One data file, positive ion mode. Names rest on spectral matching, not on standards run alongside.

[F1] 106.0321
strong (>30%): 72.0443 [C3H6NO+]
medium (5-30%): 88.0215 [C3H6NS+] 106.0321 [C3H8NOS+ precursor]
weak (<5%): 88.0263
ID: Ion formula C3H8NOS+; adduct and structure open. Possibly formed in the source. Elutes at 4.1 min.

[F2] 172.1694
strong (>30%): 172.1691 [C10H22NO+ precursor]
medium (5-30%): 57.0700 [C4H9+] 60.0445 [C2H6NO+] 72.0442 [C3H6NO+] 73.0476 89.0706 116.1069 [C6H14NO+] 130.1587 [C8H20N+] 149.9403
weak (<5%): 50.0679 90.0744 90.9028 126.0911
ID: C10H22NO+; most likely C10H21NO as [M+H]+. No structure assigned. Elutes at 6.1 min.
Ranked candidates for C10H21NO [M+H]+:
N,N-Dibutylacetamide, CCCCN(CCCC)C(C)=O, p=50%
something else, p=50%

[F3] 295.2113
strong (>30%): 59.0493 [C3H7O+]
medium (5-30%): 103.0752 [C5H11O2+] 117.0909 [C6H13O2+]
weak (<5%): 204.0256
ID: C14H31O6+; most likely C14H30O6 as [M+H]+. No structure assigned. Elutes at 4.6 min.
Ranked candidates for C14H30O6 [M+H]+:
COCCOCCCOCCCOCCOCCOC (in silico), p=8%
CC(O)COCC(C)OCCOC(C)COCC(C)O, p=6%
CC(O)COC(C)COCCOCC(C)OCC(C)O, p=5%
OCCCOCCCOCCCOCCOCCCO (in silico), p=3%
something else, p=78%

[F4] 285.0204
strong (>30%): 92.0495 [C6H6N+ from *c1ccc(N)cc1] 108.0441 [C6H6NO+] 156.0112 [C6H6NO2S+ from *S(=O)(=O)c1ccc(N)cc1]
medium (5-30%): 65.0386 [C5H5+] 69.0333 99.0439 110.0599 [C6H8NO+] 149.8802 186.0414 285.0196 [C10H10ClN4O2S+ precursor]
ID: Level 2: Sulfachloropyridazine | C10H9ClN4O2S | [M+H]+ | Nc1ccc(S(=O)(=O)Nc2ccc(Cl)nn2)cc1. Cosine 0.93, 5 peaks. Elutes at 4.2 min.

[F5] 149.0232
strong (>30%): 105.0333 [C7H5O+] 149.0230 [C8H5O3+ precursor]
medium (5-30%): 65.0386 [C5H5+] 91.9890 93.0328 [C6H5O+] 95.0485 121.0282 [C7H5O2+] 121.0394
weak (<5%): 60.0043 99.1147
ID: Ion formula C8H5O3+; adduct and structure open. Elutes at 4.9 min.

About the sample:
Acquired on: Q Exactive
Study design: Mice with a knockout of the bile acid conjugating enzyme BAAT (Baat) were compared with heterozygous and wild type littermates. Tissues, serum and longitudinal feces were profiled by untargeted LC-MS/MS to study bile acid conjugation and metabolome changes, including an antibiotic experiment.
Run type: blank
Project: BAAT knockout mouse metabolome
Repository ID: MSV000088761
